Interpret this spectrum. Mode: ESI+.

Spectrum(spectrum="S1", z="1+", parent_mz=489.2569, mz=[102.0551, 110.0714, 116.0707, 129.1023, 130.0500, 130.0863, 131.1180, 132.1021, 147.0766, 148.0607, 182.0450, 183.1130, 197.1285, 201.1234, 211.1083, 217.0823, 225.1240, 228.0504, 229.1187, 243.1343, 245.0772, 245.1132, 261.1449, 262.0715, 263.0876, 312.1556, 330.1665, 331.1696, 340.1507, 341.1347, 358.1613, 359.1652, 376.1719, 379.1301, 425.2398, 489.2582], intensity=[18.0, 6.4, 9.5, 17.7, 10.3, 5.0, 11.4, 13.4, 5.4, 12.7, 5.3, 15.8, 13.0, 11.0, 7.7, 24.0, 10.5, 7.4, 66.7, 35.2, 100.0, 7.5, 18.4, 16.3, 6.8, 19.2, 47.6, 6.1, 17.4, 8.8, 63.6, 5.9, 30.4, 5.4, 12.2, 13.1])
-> Main product ions: 358.1613 C15H24N3O7+, 330.1665 C14H24N3O6+, 245.0772 C9H13N2O6+, 229.1187 C10H17N2O4+. Ion C21H37N4O9+, likely [M+H]+ of C21H36N4O9; structure open. RT = 130 s

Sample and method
Organism or sample type: Streptomyces sp. BK387
Instrument: Q Exactive
Study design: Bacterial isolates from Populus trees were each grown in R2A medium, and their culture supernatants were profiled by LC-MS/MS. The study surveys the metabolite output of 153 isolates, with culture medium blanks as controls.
Sample metadata: method: C18 reverse phase, positive mode, Q Exactive; material: culture supernatant; strain: Streptomyces sp. BK387; extract: methanol-water (1:1); medium: R2A
Study: Populus trees 153 microbial isolates
MassIVE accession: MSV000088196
